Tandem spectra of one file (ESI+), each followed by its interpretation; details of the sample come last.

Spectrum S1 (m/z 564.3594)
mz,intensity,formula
547.333,8,C24H51O13+ (NH3 lost)
177.112,19,C8H17O4+ (piece *CCOCCOCCOCCO)
133.086,66,C6H13O3+ (piece *CCOCCOCCO)
131.070,4,C6H11O3+
89.060,100,C4H9O2+ (piece *CCOCCO)
87.044,10,C4H7O2+
-> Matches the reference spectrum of dodecaethylene glycol. Formula C24H50O13, ion [M+NH4]+, structure OCCOCCOCCOCCOCCOCCOCCOCCOCCOCCOCCOCCO. Class: Organooxygen compounds. tR 4.5 min.

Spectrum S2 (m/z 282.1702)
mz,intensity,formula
282.171,100,precursor
265.147,17,
264.160,6,C15H22NO3+ (H2O lost)
264.122,10,
248.128,5,C14H18NO3+ (CH6O lost)
247.134,5,
246.115,5,
183.102,61,C10H15O3+ (C5H9NO lost)
165.091,24,C10H13O2+ (C5H11NO2 lost)
147.117,10,C11H15+ (C4H9NO4 lost)
123.081,36,C8H11O+ (C7H13NO3 lost)
121.065,7,C8H9O+ (C7H15NO3 lost)
100.076,62,C5H10NO+ (C10H14O3 lost)
95.086,10,C7H11+ (C8H13NO4 lost)
-> The ion is C15H24NO4+. tR 4.5 min.

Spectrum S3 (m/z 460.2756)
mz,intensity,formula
460.272,16,precursor
443.251,9,
419.175,8,
415.253,18,C18H39O10+ (CH3NO lost)
205.108,10,C9H17O5+
177.112,25,C8H17O4+
133.086,77,C6H13O3+
121.065,5,C8H9O+
117.055,5,C5H9O3+
96.081,4,
95.049,5,C6H7O+
93.070,4,C7H9+
89.060,100,C4H9O2+
87.044,7,C4H7O2+
-> C19H42NO11+; most likely C19H38O11 as [M+NH4]+. No structure assigned. Likely class: Carboxylic acids and derivatives. tR 4.6 min.
Structure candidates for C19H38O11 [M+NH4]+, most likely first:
- 18% O=COCCOCCOCCOCCOCCOCCOCCOCCOCCO (in silico)
- 12% O=C(O)CCOCCOCCOCCOCCOCCOCCOCCOCCO
- 70% not listed

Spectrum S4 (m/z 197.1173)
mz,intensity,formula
197.117,68,precursor
179.107,100,C11H15O2+ (H2O lost)
161.096,43,C11H13O+ (2 H2O lost)
151.112,11,C10H15O+ (CH2O2 lost)
137.096,10,C9H13O+ (C2H4O2 lost)
135.117,34,C10H15+ (CH2O3 lost)
133.101,46,C10H13+ (CH2O2 + H2O lost)
121.065,7,C8H9O+ (C3H8O2 lost)
119.086,9,C9H11+ (C2H6O3 lost)
109.101,14,C8H13+ (C3H4O3 lost)
107.086,38,C8H11+ (C3H6O3 lost)
105.070,11,C8H9+ (C3H8O3 lost)
95.085,7,C7H11+ (C4H6O3 lost)
93.070,13,C7H9+ (C4H8O3 lost)
-> Loliolide, C11H16O3, [M+H]+, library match (level 2). SMILES CC1(C)CC(O)CC2(C)OC(=O)C=C12. Compound class: Organoheterocyclic compounds / Benzofurans. tR 4.6 min.

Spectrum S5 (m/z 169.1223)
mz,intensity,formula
169.122,100,precursor
151.112,25,C10H15O+ (H2O lost)
139.112,20,C9H15O+ (CH2O lost)
123.117,50,C9H15+ (CH2O2 lost)
123.081,6,C8H11O+ (C2H6O lost)
121.101,12,C9H13+ (CH4O2 lost)
113.060,13,C6H9O2+ (C4H8 lost)
111.080,11,C7H11O+ (C3H6O lost)
109.101,45,C8H13+ (C2H4O2 lost)
109.065,13,C7H9O+ (C3H8O lost)
107.086,7,C8H11+ (C2H6O2 lost)
95.085,6,C7H11+ (C3H6O2 lost)
85.065,46,C5H9O+ (C5H8O lost)
81.070,19,C6H9+ (C4H8O2 lost)
-> The ion is C10H17O2+. tR 4.6 min.

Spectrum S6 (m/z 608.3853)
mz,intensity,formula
591.358,5,
177.112,18,C8H17O4+
133.086,61,C6H13O3+
131.070,5,
89.060,100,C4H9O2+
87.044,13,C4H7O2+
-> [M+NH4]+ of C26H54O14. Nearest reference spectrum HO-PEG13-OH, OCCOCCOCCOCCOCCOCCOCCOCCOCCOCCOCCOCCOCCO; the fit is partial, so an isomer is as likely. tR 4.6 min.

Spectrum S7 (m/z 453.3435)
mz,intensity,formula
453.344,100,precursor
435.333,32,C24H43N4O3+ (H2O lost)
348.182,4,
339.276,3,C18H35N4O2+ (C6H10O2 lost)
330.171,5,
326.281,14,C18H36N3O2+ (C6H9NO2 lost)
322.249,10,C18H32N3O2+ (C6H13NO2 lost)
320.186,10,
223.144,3,C12H19N2O2+
213.196,12,C12H25N2O+
209.166,4,C12H21N2O+
196.170,10,C12H22NO+
114.091,10,C6H12NO+
100.112,12,C6H14N+
-> The ion is C24H45N4O4+. Likely class: Lactams. tR 4.6 min.

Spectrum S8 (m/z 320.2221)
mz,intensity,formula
320.222,100,precursor
302.211,5,C19H28NO2+ (H2O lost)
278.212,21,C17H28NO2+ (C2H2O lost)
260.201,17,C17H26NO+ (C2H4O2 lost)
242.190,5,C17H24N+ (C2H6O3 lost)
152.107,3,C9H14NO+ (C10H16O2 lost)
136.112,3,C9H14N+ (C10H16O3 lost)
119.086,2,C9H11+
110.096,8,C7H12N+
107.086,4,C8H11+
96.081,3,C6H10N+
95.086,3,C7H11+
93.070,4,C7H9+
81.070,3,C6H9+
-> The ion is C19H30NO3+. tR 4.7 min.

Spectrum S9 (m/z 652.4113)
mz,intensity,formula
635.386,4,C28H59O15+ (NH3 lost)
177.112,17,C8H17O4+
133.086,63,C6H13O3+
131.070,5,C6H11O3+
89.060,100,C4H9O2+
87.044,15,C4H7O2+
-> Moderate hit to HO-PEG14-OH, OCCOCCOCCOCCOCCOCCOCCOCCOCCOCCOCCOCCOCCOCCO; C28H58O15 as [M+NH4]+. The formula is firmer than the structure. tR 4.8 min.

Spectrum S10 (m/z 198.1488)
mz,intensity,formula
198.149,79,precursor
181.101,7,
180.139,26,C11H18NO+ (H2O lost)
170.154,86,C10H20NO+ (CO lost)
152.143,5,C10H18N+ (CH2O2 lost)
152.106,6,
138.091,4,
124.076,3,
116.002,4,
115.964,8,
106.065,3,
91.054,100,C7H7+ (C4H13NO2 lost)
88.112,9,C5H14N+ (C6H6O2 lost)
85.065,4,
-> The ion is C11H20NO2+. tR 4.8 min.

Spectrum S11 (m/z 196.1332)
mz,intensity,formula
196.133,91,precursor
178.123,100,C11H16NO+ (H2O lost)
154.991,4,
150.128,6,C10H16N+ (CH2O2 lost)
150.091,11,C9H12NO+ (C2H6O lost)
138.091,8,C8H12NO+ (C3H6O lost)
131.974,28,
124.076,6,C7H10NO+ (C4H8O lost)
122.097,3,
113.964,43,
109.101,3,
107.086,4,C8H11+ (C3H7NO2 lost)
100.076,4,C5H10NO+ (C6H8O lost)
90.948,3,
-> The ion is C11H18NO2+. tR 4.8 min.

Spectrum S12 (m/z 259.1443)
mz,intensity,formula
259.145,84,precursor
179.083,7,C9H11N2O2+ (C6H8 lost)
145.102,4,C11H13+ (C4H6N2O2 lost)
136.076,17,C8H10NO+ (C7H9NO lost)
127.076,4,C7H11O2+ (C8H8N2 lost)
124.076,100,C7H10NO+ (C8H9NO lost)
123.081,6,C8H11O+ (C7H8N2O lost)
121.065,5,C8H9O+ (C7H10N2O lost)
109.065,5,C7H9O+ (C8H10N2O lost)
96.081,9,C6H10N+ (C9H9NO2 lost)
95.049,5,C6H7O+ (C9H12N2O lost)
93.070,9,C7H9+ (C8H10N2O2 lost)
83.049,5,C5H7O+ (C10H12N2O lost)
81.070,5,C6H9+ (C9H10N2O2 lost)
-> Best ion formula, uncertain: C15H19N2O2+. tR 4.8 min.

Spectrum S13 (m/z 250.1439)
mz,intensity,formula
250.144,100,precursor
232.133,6,C14H18NO2+ (H2O lost)
206.118,32,C12H16NO2+ (C2H4O lost)
204.138,4,C13H18NO+ (CH2O2 lost)
188.107,5,C12H14NO+ (C2H6O2 lost)
138.055,75,C7H8NO2+ (C7H12O lost)
127.096,3,
126.092,3,C7H12NO+ (C7H8O2 lost)
110.060,5,C6H8NO+ (C8H12O2 lost)
-> The ion is C14H20NO3+. tR 4.8 min.

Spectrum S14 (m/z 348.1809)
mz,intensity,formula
348.181,65,precursor
330.172,6,
304.191,100,C18H26NO3+ (CO2 lost)
302.212,12,
272.201,15,
233.154,11,C15H21O2+ (C4H5NO3 lost)
214.159,11,C15H20N+ (C4H6O5 lost)
200.143,43,C14H18N+ (C5H8O5 lost)
188.143,9,C13H18N+ (C6H8O5 lost)
187.136,30,C13H17N+•
172.112,11,C12H14N+ (C7H12O5 lost)
159.117,7,C12H15+ (C7H11NO5 lost)
158.096,8,C11H12N+ (C8H14O5 lost)
146.096,10,C10H12N+
-> Best ion formula, uncertain: C19H26NO5+. tR 4.9 min.

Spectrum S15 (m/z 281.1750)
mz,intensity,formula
281.176,48,precursor
263.164,64,C16H23O3+ (H2O lost)
153.091,97,C9H13O2+ (C7H12O2 lost)
145.101,62,C11H13+ (C5H12O4 lost)
141.091,46,C8H13O2+ (C8H12O2 lost)
135.080,68,C9H11O+ (C7H14O3 lost)
133.101,50,C10H13+ (C6H12O4 lost)
107.086,92,C8H11+ (C8H14O4 lost)
105.070,49,C8H9+ (C8H16O4 lost)
95.086,77,C7H11+ (C9H14O4 lost)
95.049,69,C6H7O+ (C10H18O3 lost)
93.070,58,C7H9+ (C9H16O4 lost)
85.065,43,C5H9O+ (C11H16O3 lost)
83.049,100,C5H7O+ (C11H18O3 lost)
-> The ion is C16H25O4+. tR 4.9 min.

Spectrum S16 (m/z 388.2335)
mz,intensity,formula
370.223,45,C19H32NO6+ (H2O lost)
353.159,32,
352.215,23,
347.149,37,
335.186,34,C19H27O5+ (2 H2O + NH3 lost)
335.150,23,
317.174,25,C19H25O4+ (H9NO3 lost)
283.191,32,C16H27O4+ (C3H7NO3 lost)
213.113,30,C11H17O4+ (C8H17NO3 lost)
125.060,42,C7H9O2+
109.065,34,C7H9O+
107.086,34,C8H11+
95.049,32,C6H7O+
88.039,100,C3H6NO2+
-> Best ion formula, uncertain: C19H34NO7+. tR 4.9 min.

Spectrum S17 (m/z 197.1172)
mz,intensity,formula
197.117,98,precursor
179.107,100,C11H15O2+ (H2O lost)
161.096,31,C11H13O+ (2 H2O lost)
151.112,9,C10H15O+ (CH2O2 lost)
137.096,7,C9H13O+ (C2H4O2 lost)
135.117,48,C10H15+ (CH2O3 lost)
133.101,36,C10H13+ (CH2O2 + H2O lost)
121.065,4,C8H9O+ (C3H8O2 lost)
119.086,6,C9H11+ (C2H6O3 lost)
109.101,16,C8H13+ (C3H4O3 lost)
107.086,34,C8H11+ (C3H6O3 lost)
105.070,7,C8H9+ (C3H8O3 lost)
93.070,11,C7H9+ (C4H8O3 lost)
91.054,4,C7H7+ (C4H10O3 lost)
-> Neutral formula C11H16O3 ([M+H]+); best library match Loliolide, SMILES CC1(C)CC(O)CC2(C)OC(=O)C=C12. Class: Benzofurans. tR 5.0 min.

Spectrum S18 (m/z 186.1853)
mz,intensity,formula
186.185,100,precursor
168.175,6,C11H22N+ (H2O lost)
154.159,10,C10H20N+ (CH4O lost)
98.096,42,C6H12N+ (C5H12O lost)
-> C11H24NO+; most likely C11H23NO as [M+H]+. No structure assigned. tR 5.0 min.
Structure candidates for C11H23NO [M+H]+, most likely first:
- 29% 1-hexyl-1-oxidopiperidin-1-ium, CCCCCC[N+]1([O-])CCCCC1
- 71% not listed

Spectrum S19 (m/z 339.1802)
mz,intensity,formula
339.178,100,precursor
321.172,18,
321.136,13,
303.160,58,C18H23O4+ (2 H2O lost)
285.149,12,C18H21O3+ (3 H2O lost)
275.165,14,C17H23O3+ (CH2O2 + H2O lost)
261.149,48,C16H21O3+ (C2H6O3 lost)
257.153,16,C17H21O2+ (CH6O4 lost)
191.107,14,C12H15O2+ (C6H12O4 lost)
151.075,16,C9H11O2+ (C9H16O4 lost)
149.060,15,C9H9O2+ (C9H18O4 lost)
135.081,12,C9H11O+
119.086,15,C9H11+
109.065,12,C7H9O+
-> C18H27O6+; most likely C18H26O6 as [M+H]+. No structure assigned. tR 5.0 min.

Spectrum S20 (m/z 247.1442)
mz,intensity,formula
247.145,70,precursor
230.118,29,C14H16NO2+ (NH3 lost)
229.136,4,
218.105,4,
212.107,9,C14H14NO+ (H2O + NH3 lost)
202.123,100,C13H16NO+ (CH3NO lost)
200.094,3,
188.107,3,
176.107,4,
174.128,11,C12H16N+ (C2H3NO2 lost)
174.092,13,C11H12NO+ (C3H7NO lost)
159.117,4,
148.112,3,
-> The ion is C14H19N2O2+. tR 5.0 min.

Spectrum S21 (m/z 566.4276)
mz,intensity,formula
566.428,100,precursor
548.417,27,C30H54N5O4+ (H2O lost)
439.365,8,C24H47N4O3+ (C6H9NO2 lost)
435.333,8,C24H43N4O3+ (C6H13NO2 lost)
326.281,11,C18H36N3O2+
322.250,6,C18H32N3O2+
309.253,5,C18H33N2O2+
213.196,14,C12H25N2O+
210.149,4,C12H20NO2+
209.165,11,C12H21N2O+
196.170,11,C12H22NO+
114.092,17,C6H12NO+
100.112,12,C6H14N+
96.081,4,C6H10N+
-> C30H56N5O5+; most likely C30H55N5O5 as [M+H]+. No structure assigned. Likely class: Lactams. tR 5.0 min.

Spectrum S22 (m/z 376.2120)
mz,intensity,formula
376.211,100,precursor
358.203,11,
345.177,2,
340.192,2,
335.152,2,
332.222,6,C20H30NO3+ (CO2 lost)
316.190,2,
252.160,3,C14H22NO3+ (C7H8O2 lost)
206.118,17,C12H16NO2+ (C9H14O3 lost)
153.091,2,C9H13O2+
135.081,2,C9H11O+
109.065,2,C7H9O+
107.085,5,C8H11+
93.070,2,C7H9+
-> The ion is C21H30NO5+. tR 5.0 min.

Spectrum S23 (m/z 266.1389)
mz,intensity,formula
266.139,46,precursor
249.112,57,C14H17O4+ (NH3 lost)
248.128,100,C14H18NO3+ (H2O lost)
230.118,13,C14H16NO2+ (2 H2O lost)
220.133,11,C13H18NO2+ (CH2O2 lost)
202.123,47,C13H16NO+ (CH2O2 + H2O lost)
188.107,81,C12H14NO+ (C2H6O3 lost)
159.117,9,C12H15+ (C2H5NO4 lost)
149.133,52,C11H17+ (C3H3NO4 lost)
147.117,86,C11H15+ (C3H5NO4 lost)
145.101,12,C11H13+ (C3H7NO4 lost)
121.101,40,C9H13+ (C5H7NO4 lost)
93.070,19,C7H9+ (C7H11NO4 lost)
84.081,86,C5H10N+ (C9H10O4 lost)
-> The ion is C14H20NO4+. tR 5.1 min.

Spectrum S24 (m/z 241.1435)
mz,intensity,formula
241.142,45,precursor
223.133,100,C13H19O3+ (H2O lost)
205.122,36,C13H17O2+ (2 H2O lost)
181.122,39,C11H17O2+ (C2H4O2 lost)
177.127,28,C12H17O+ (CH2O2 + H2O lost)
165.091,27,C10H13O2+ (C3H8O2 lost)
163.112,39,C11H15O+ (C2H6O3 lost)
159.117,32,C12H15+ (CH6O4 lost)
123.080,32,C8H11O+ (C5H10O3 lost)
121.101,32,C9H13+ (C4H8O4 lost)
109.101,25,C8H13+ (C5H8O4 lost)
109.065,22,C7H9O+ (C6H12O3 lost)
107.086,39,C8H11+ (C5H10O4 lost)
97.065,47,C6H9O+ (C7H12O3 lost)
-> C13H21O4+; most likely C13H20O4 as [M+H]+. No structure assigned. tR 5.1 min.

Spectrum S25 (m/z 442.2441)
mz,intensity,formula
424.231,65,
407.171,24,
406.220,39,
389.156,16,
371.187,16,
145.101,17,C11H13+
125.060,27,C7H9O2+
122.060,18,C7H8NO+
114.091,30,C6H12NO+
107.086,20,C8H11+
97.065,66,C6H9O+
96.081,100,C6H10N+
95.049,58,C6H7O+
79.055,28,C6H7+
-> The ion is C22H36NO8+. tR 5.1 min.

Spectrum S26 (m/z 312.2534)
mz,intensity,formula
312.253,25,precursor
294.243,48,C18H32NO2+ (H2O lost)
276.232,52,C18H30NO+ (2 H2O lost)
186.149,100,C10H20NO2+ (C8H14O lost)
168.138,20,C10H18NO+ (C8H16O2 lost)
142.123,3,
138.128,4,
-> C18H34NO3+; most likely C18H33NO3 as [M+H]+. No structure assigned. tR 5.1 min.

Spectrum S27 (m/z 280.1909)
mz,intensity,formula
280.191,100,precursor
263.139,2,
262.144,4,
234.185,18,C15H24NO+ (CH2O2 lost)
220.060,13,
219.057,4,
206.191,6,C14H24N+ (C2H2O3 lost)
176.107,3,C11H14NO+ (C5H12O2 lost)
165.091,3,C10H13O2+ (C6H13NO lost)
119.085,3,C9H11+ (C7H15NO3 lost)
109.101,3,C8H13+ (C8H13NO3 lost)
95.086,3,C7H11+ (C9H15NO3 lost)
93.070,3,C7H9+ (C9H17NO3 lost)
84.081,50,C5H10N+ (C11H16O3 lost)
-> The ion is C16H26NO3+. tR 5.1 min.

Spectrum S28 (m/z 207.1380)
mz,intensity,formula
207.137,40,precursor
189.127,9,C13H17O+ (H2O lost)
161.132,6,C12H17+ (CH2O2 lost)
161.096,5,C11H13O+ (C2H6O lost)
151.076,8,C9H11O2+ (C4H8 lost)
149.096,7,C10H13O+ (C3H6O lost)
147.117,8,C11H15+ (C2H4O2 lost)
133.101,5,C10H13+ (C3H6O2 lost)
123.117,43,C9H15+ (C4H4O2 lost)
123.080,15,C8H11O+ (C5H8O lost)
119.086,6,C9H11+ (C4H8O2 lost)
107.085,5,C8H11+ (C5H8O2 lost)
85.029,100,C4H5O2+ (C9H14 lost)
81.070,5,C6H9+ (C7H10O2 lost)
-> The ion is C13H19O2+. tR 5.2 min.

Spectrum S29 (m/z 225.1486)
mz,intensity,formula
225.149,34,precursor
207.138,96,C13H19O2+ (H2O lost)
183.138,16,C11H19O2+ (C2H2O lost)
167.107,20,C10H15O2+ (C3H6O lost)
151.075,10,C9H11O2+ (C4H10O lost)
149.096,9,C10H13O+ (C3H8O2 lost)
125.096,9,C8H13O+ (C5H8O2 lost)
123.117,66,C9H15+ (C4H6O3 lost)
123.080,16,C8H11O+ (C5H10O2 lost)
121.101,11,C9H13+ (C4H8O3 lost)
109.065,12,C7H9O+ (C6H12O2 lost)
107.086,18,C8H11+ (C5H10O3 lost)
99.044,37,C5H7O2+ (C8H14O lost)
85.029,100,C4H5O2+ (C9H16O lost)
-> The ion is C13H21O3+. tR 5.2 min.

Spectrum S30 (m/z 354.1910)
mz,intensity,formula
354.194,17,precursor
337.165,100,C18H25O6+ (NH3 lost)
319.154,31,C18H23O5+ (H2O + NH3 lost)
301.144,30,C18H21O4+ (2 H2O + NH3 lost)
283.133,11,C18H19O3+ (H9NO3 lost)
275.165,21,C17H23O3+ (CH5NO3 lost)
273.148,19,C17H21O3+ (CH7NO3 lost)
259.133,15,C16H19O3+ (C2H9NO3 lost)
257.154,10,C17H21O2+ (CH7NO4 lost)
255.139,16,C17H19O2+ (CH9NO4 lost)
213.128,9,C15H17O+ (C3H11NO5 lost)
175.112,12,C12H15O+ (C6H13NO5 lost)
173.096,12,C12H13O+ (C6H15NO5 lost)
114.091,9,
-> The ion is C18H28NO6+. tR 5.4 min.

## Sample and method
Source given for the study: environmental samples
MS platform: Q Exactive
Preparation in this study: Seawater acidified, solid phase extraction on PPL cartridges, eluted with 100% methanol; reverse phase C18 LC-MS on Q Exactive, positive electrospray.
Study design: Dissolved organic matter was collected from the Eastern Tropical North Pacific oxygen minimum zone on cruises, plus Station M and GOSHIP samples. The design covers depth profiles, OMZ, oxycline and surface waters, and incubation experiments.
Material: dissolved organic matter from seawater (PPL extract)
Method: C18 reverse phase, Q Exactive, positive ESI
Extract: solid phase extraction (PPL), methanol
Data set: Lab ETNP 2017 and 2018
